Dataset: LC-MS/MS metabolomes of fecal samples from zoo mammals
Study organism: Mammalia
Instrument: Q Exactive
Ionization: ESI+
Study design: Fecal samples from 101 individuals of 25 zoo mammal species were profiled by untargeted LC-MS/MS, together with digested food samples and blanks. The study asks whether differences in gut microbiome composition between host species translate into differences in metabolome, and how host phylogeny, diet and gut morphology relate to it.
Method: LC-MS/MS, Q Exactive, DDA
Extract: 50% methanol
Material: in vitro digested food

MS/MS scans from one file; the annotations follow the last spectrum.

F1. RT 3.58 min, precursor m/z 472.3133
(70.065,11) <C4H8N+> / (86.096,100) <C5H12N+> / (132.102,3) / (141.102,5) <C7H13N2O+> / (155.081,2) / (155.118,9) <C8H15N2O+> / (183.113,13) <C9H15N2O2+> / (199.180,13) <C11H23N2O+> / (200.139,93) <C9H18N3O2+> / (201.142,3) / (228.134,35) <C10H18N3O3+> / (245.186,11) <C12H25N2O3+> / (302.149,5) / (341.215,3)
F2. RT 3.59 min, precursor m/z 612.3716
(70.065,27) <C4H8N+> / (72.081,8) <C4H10N+> / (86.096,83) <C5H12N+> / (144.077,5) <C5H10N3O2+> / (172.072,59) <C6H10N3O3+> / (197.128,5) <C10H17N2O2+> / (229.155,83) <C11H21N2O3+> / (240.134,3) / (257.161,18) <C11H21N4O3+> / (267.145,6) <C12H19N4O3+> / (268.129,8) <C12H18N3O4+> / (285.155,100) <C12H21N4O4+> / (286.159,4) / (328.222,5) <C16H30N3O4+>
F3. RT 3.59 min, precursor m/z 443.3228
(70.065,4) <C4H8N+> / (72.081,18) <C4H10N+> / (86.096,100) <C5H12N+> / (118.086,2) / (185.165,56) <C10H21N2O+> / (186.168,2) / (199.180,8) <C11H23N2O+> / (213.160,36) <C11H21N2O2+> / (217.155,2) / (227.175,5) <C12H23N2O2+> / (231.170,22) <C11H23N2O3+>
F4. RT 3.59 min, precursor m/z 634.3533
(70.065,4) <C4H8N+> / (86.096,3) / (279.142,4) / (350.205,4) / (378.211,15) / (406.206,5) <C17H29N5NaO5+> / (424.217,9) <C17H31N5NaO6+> / (504.242,10) <C22H35N5NaO7+> / (520.289,3) / (521.269,100) <C22H38N6NaO7+> / (522.274,7) / (617.326,10) <C28H46N6NaO8+> / (634.353,77) <C28H49N7NaO8+ (precursor)>
F5. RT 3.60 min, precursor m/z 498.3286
(70.065,48) <C4H8N+> / (86.096,40) <C5H12N+> / (120.081,3) / (162.091,4) <C10H12NO+> / (169.134,2) / (171.113,4) / (183.149,10) <C10H19N2O+> / (211.144,7) <C11H19N2O2+> / (215.139,100) <C10H19N2O3+> / (216.142,3) / (229.154,4) <C11H21N2O3+> / (275.174,2) / (328.222,2) / (366.237,2)
F6. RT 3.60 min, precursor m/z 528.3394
(70.065,58) <C4H8N+> / (72.081,17) <C4H10N+> / (86.096,100) <C5H12N+> / (157.097,12) <C7H13N2O2+> / (167.082,43) <C8H11N2O2+> / (185.092,59) <C8H13N2O3+> / (185.165,18) <C10H21N2O+> / (201.123,11) <C9H17N2O3+> / (213.160,11) <C11H21N2O2+> / (215.139,12) <C10H19N2O3+> / (229.155,14) <C11H21N2O3+> / (231.171,9) / (280.165,34) <C14H22N3O3+> / (298.176,32) <C14H24N3O4+>
F7. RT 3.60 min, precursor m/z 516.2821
(70.065,100) <C4H8N+> / (86.096,5) <C5H12N+> / (101.071,2) / (187.144,22) <C9H19N2O2+> / (188.071,8) <C11H10NO2+> / (205.097,21) <C11H13N2O2+> / (215.139,2) / (302.150,89) <C16H20N3O3+> / (303.153,7)
F8. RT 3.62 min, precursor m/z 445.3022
(86.096,100) <C5H12N+> / (87.100,3) / (132.102,2) / (173.128,25) <C8H17N2O2+> / (183.113,6) <C9H15N2O2+> / (201.123,18) <C9H17N2O3+> / (245.186,8) <C12H25N2O3+>
F9. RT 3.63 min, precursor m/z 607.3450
(74.060,27) <C3H8NO+> / (86.096,100) <C5H12N+> / (120.081,42) <C8H10N+> / (169.133,30) <C9H17N2O+> / (171.113,12) <C8H15N2O2+> / (187.144,42) <C9H19N2O2+> / (189.123,18) <C8H17N2O3+> / (205.097,54) <C11H13N2O2+> / (254.150,13) <C12H20N3O3+> / (260.139,20) <C14H18N3O2+> / (262.118,14) <C13H16N3O3+> / (288.134,81) <C15H18N3O3+> / (306.144,55) <C15H20N3O4+> / (373.223,33)
F10. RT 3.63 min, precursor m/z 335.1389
(70.065,6) <C4H8N+> / (86.097,6) / (120.081,31) <C8H10N+> / (130.065,60) <C9H8N+> / (144.081,100) <C10H10N+> / (146.060,36) <C9H8NO+> / (160.076,4) / (170.060,41) <C11H8NO+> / (188.070,3) / (192.065,4) / (293.128,4) / (335.138,4) <C20H19N2O3+ (precursor)>
F11. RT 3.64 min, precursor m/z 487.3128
(70.065,2) / (86.096,100) <C5H12N+> / (102.055,3) / (120.081,5) <C8H10N+> / (132.102,12) <C6H14NO2+> / (197.128,24) <C10H17N2O2+> / (199.180,50) <C11H23N2O+> / (200.184,2) / (215.139,17) <C10H19N2O3+> / (225.123,4) <C11H17N2O3+> / (227.175,15) <C12H23N2O2+> / (243.134,54) <C11H19N2O4+> / (244.137,2) / (245.187,4)
F12. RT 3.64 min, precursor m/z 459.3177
(70.065,3) / (74.060,2) / (86.096,100) <C5H12N+> / (87.100,2) / (101.071,2) / (132.102,2) / (142.123,4) / (187.144,49) <C9H19N2O2+> / (197.128,13) <C10H17N2O2+> / (199.180,3) / (215.139,26) <C10H19N2O3+> / (227.176,2) / (245.186,13) <C12H25N2O3+>
F13. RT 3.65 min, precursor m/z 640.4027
(70.065,40) <C4H8N+> / (86.096,50) <C5H12N+> / (143.118,6) <C7H15N2O+> / (171.113,11) <C8H15N2O2+> / (197.128,23) <C10H17N2O2+> / (228.134,21) <C10H18N3O3+> / (229.155,100) <C11H21N2O3+> / (242.150,6) <C11H20N3O3+> / (254.150,5) <C12H20N3O3+> / (271.176,29) <C12H23N4O3+> / (299.171,44) / (310.212,6) <C16H28N3O3+> / (367.233,7) / (384.260,8)
F14. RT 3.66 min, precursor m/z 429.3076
(70.065,3) / (86.096,100) <C5H12N+> / (87.100,2) / (132.102,3) / (157.133,33) <C8H17N2O+> / (185.128,25) <C9H17N2O2+> / (199.180,10) <C11H23N2O+> / (227.175,4) / (245.186,11) <C12H25N2O3+>
F15. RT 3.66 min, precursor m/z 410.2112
(56.050,4) <C3H6N+> / (61.011,2) / (70.065,4) / (86.096,31) <C5H12N+> / (104.053,30) <C4H10NS+> / (120.081,7) <C8H10N+> / (143.118,2) / (166.086,5) <C9H12NO2+> / (172.115,49) <C9H18NS+> / (217.137,100) <C10H21N2OS+> / (218.140,3) / (245.132,4) / (279.170,4)
F16. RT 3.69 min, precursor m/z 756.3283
(70.065,23) <C4H8N+> / (110.071,49) <C5H8N3+> / (125.071,16) <C6H9N2O+> / (159.092,38) <C10H11N2+> / (165.077,18) <C7H9N4O+> / (195.088,12) <C8H11N4O2+> / (256.144,30) / (279.124,10) / (284.139,37) / (296.150,100) / (319.111,16) / (324.145,61) / (336.137,15) / (433.190,11)
F17. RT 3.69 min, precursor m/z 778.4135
(70.065,64) <C4H8N+> / (86.096,24) <C5H12N+> / (125.071,40) <C6H9N2O+> / (136.076,42) <C8H10NO+> / (159.092,34) <C10H11N2+> / (185.165,35) <C10H21N2O+> / (213.159,35) <C11H21N2O2+> / (233.128,19) <C13H17N2O2+> / (256.145,74) <C15H18N3O+> / (284.139,100) <C16H18N3O2+> / (289.117,28) <C15H17N2O4+> / (306.145,29) <C15H20N3O4+> / (385.186,18) / (403.197,34)
F18. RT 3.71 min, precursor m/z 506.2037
(130.065,65) <C9H8N+> / (132.081,12) <C9H10N+> / (159.092,100) <C10H11N2+> / (170.060,22) <C11H8NO+> / (188.071,40) <C11H10NO2+> / (202.086,21) <C12H12NO2+> / (205.097,13) <C11H13N2O2+> / (214.097,11) <C12H12N3O+> / (274.118,8) <C14H16N3O3+> / (285.087,40) <C15H13N2O4+> / (302.113,8) <C15H16N3O4+> / (320.124,9) <C15H18N3O5+> / (329.127,7) / (346.154,12) <C21H20N3O2+>
F19. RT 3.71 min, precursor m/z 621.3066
(70.065,50) <C4H8N+> / (104.053,9) <C4H10NS+> / (120.081,45) <C8H10N+> / (201.105,3) / (217.097,12) <C12H13N2O2+> / (229.102,3) / (229.154,100) <C11H21N2O3+> / (230.158,4) / (234.124,8) <C12H16N3O2+> / (245.092,15) / (262.118,55) <C13H16N3O3+> / (263.121,3) / (300.134,9) / (360.195,4)
F20. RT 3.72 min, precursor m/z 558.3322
(70.065,39) <C4H8N+> / (86.096,17) <C5H12N+> / (104.053,3) / (158.100,4) <C8H16NS+> / (169.134,3) / (183.149,3) / (203.121,37) <C9H19N2OS+> / (211.144,4) / (215.139,100) <C10H19N2O3+> / (216.142,4) / (231.116,26) / (328.223,4) <C16H30N3O4+>

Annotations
F1 (472.3133): Likely formula C22H41N5O6 ([M+H]+, ion C22H42N5O6+).
F2 (612.3716): Composition C28H50N7O8+; not identified further.
F3 (443.3228): Likely formula C22H42N4O5 ([M+H]+, ion C22H43N4O5+). Likely class: Polypeptides.
Candidates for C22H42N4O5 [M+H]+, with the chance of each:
CCC(C)C(N)C(=O)NC(C(=O)NC(C(=O)NC(C(=O)O)C(C)C)C(C)C)C(C)CC: 20%
CCC(C)C(NC(=O)C(N)CC(C)C)C(=O)NC(C(=O)NC(C(=O)O)C(C)C)C(C)C (in silico): 7%
CCC(C)C(N)C(=O)NC(CC(C)C)C(=O)NC(C(=O)NC(C(=O)O)C(C)C)C(C)C (in silico): 4%
not listed: 69%
F4 (634.3533): Likely formula C28H49N7O8 ([M+Na]+, ion C28H49N7NaO8+). This ion alone may not settle the call.
F5 (498.3286): Composition C24H44N5O6+; not identified further.
F6 (528.3394): Likely formula C25H45N5O7 ([M+H]+, ion C25H46N5O7+).
F7 (516.2821): Likely formula C26H37N5O6 ([M+H]+, ion C26H38N5O6+).
Candidates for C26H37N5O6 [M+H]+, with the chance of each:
CCC(C)C(NC(=O)C(N)C(C)O)C(=O)N1CCCC1C(=O)NC(Cc1c[nH]c2ccccc12)C(=O)O (in silico): 13%
CC(C)CC(NC(=O)C(N)C(C)O)C(=O)N1CCCC1C(=O)NC(Cc1c[nH]c2ccccc12)C(=O)O (in silico): 7%
not listed: 80%
F8 (445.3022): Likely formula C21H40N4O6 ([M+H]+, ion C21H41N4O6+).
F9 (607.3450): Likely formula C29H46N6O8 ([M+H]+, ion C29H47N6O8+). Likely class: Polypeptides.
F10 (335.1389): Composition C20H19N2O3+; not identified further.
F11 (487.3128): Composition C23H43N4O7+; not identified further.
F12 (459.3177): Composition C22H43N4O6+; not identified further.
F13 (640.4027): Likely formula C30H53N7O8 ([M+H]+, ion C30H54N7O8+).
F14 (429.3076): Likely formula C21H40N4O5 ([M+H]+, ion C21H41N4O5+). Likely class: Polypeptides.
F15 (410.2112): Likely formula C20H31N3O4S ([M+H]+, ion C20H32N3O4S+). Likely class: Polypeptides.
Candidates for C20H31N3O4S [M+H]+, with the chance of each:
Met-Ile-Phe, CCC(C)C(NC(=O)C(N)CCSC)C(=O)NC(Cc1ccccc1)C(=O)O: 45%
Met-Leu-Phe acetate salt, CSCCC(N)C(=O)NC(CC(C)C)C(=O)NC(Cc1ccccc1)C(=O)O: 20%
not listed: 35%
F16 (756.3283): Likely formula C38H45N9O6S ([M+H]+, ion C38H46N9O6S+). Likely class: Polypeptides.
Candidates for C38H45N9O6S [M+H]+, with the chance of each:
CSCCC(NC(=O)C(Cc1c[nH]c2ccccc12)NC(=O)C1CCCN1C(=O)C(Cc1c[nH]c2ccccc12)NC(=O)C(N)Cc1cnc[nH]1)C(=O)O (in silico): 13%
CSCCC(NC(=O)C(Cc1c[nH]c2ccccc12)NC(=O)C1CCCN1C(=O)C(Cc1cnc[nH]1)NC(=O)C(N)Cc1c[nH]c2ccccc12)C(=O)O (in silico): 5%
not listed: 82%
F17 (778.4135): Likely formula C40H55N7O9 ([M+H]+, ion C40H56N7O9+). Likely class: Polypeptides.
Candidates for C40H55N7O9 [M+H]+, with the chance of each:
CCC(C)C(N)C(=O)NC(C(=O)NC(Cc1ccc(O)cc1)C(=O)N1CCCC1C(=O)NC(Cc1c[nH]c2ccccc12)C(=O)NC(C(=O)O)C(C)O)C(C)C: 11%
CC(C)CC(N)C(=O)NC(C(=O)NC(Cc1ccc(O)cc1)C(=O)N1CCCC1C(=O)NC(Cc1c[nH]c2ccccc12)C(=O)NC(C(=O)O)C(C)O)C(C)C (in silico): 5%
not listed: 84%
F18 (506.2037): Likely formula C26H27N5O6 ([M+H]+, ion C26H28N5O6+).
Candidates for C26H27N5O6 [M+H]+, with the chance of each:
NC(Cc1c[nH]c2ccccc12)C(=O)NC(CC(=O)O)C(=O)NC(Cc1c[nH]c2ccccc12)C(=O)O: 45%
NC(CC(=O)O)C(=O)NC(Cc1c[nH]c2ccccc12)C(=O)NC(Cc1c[nH]c2ccccc12)C(=O)O: 6%
NC(Cc1c[nH]c2ccccc12)C(=O)OC(=O)CC(N)C(=O)OC(=O)C(N)Cc1c[nH]c2ccccc12: 6%
not listed: 43%
F19 (621.3066): Likely formula C29H44N6O7S ([M+H]+, ion C29H45N6O7S+).
Candidates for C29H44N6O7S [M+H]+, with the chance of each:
CSCCC(NC(=O)C(CC(N)=O)NC(=O)C(N)Cc1ccccc1)C(=O)N1CCCC1C(=O)NC(CC(C)C)C(=O)O (in silico): 7%
CCC(C)C(NC(=O)C1CCCN1C(=O)C(CCSC)NC(=O)C(CC(N)=O)NC(=O)C(N)Cc1ccccc1)C(=O)O (in silico): 3%
not listed: 90%
F20 (558.3322): Likely formula C26H47N5O6S ([M+H]+, ion C26H48N5O6S+).
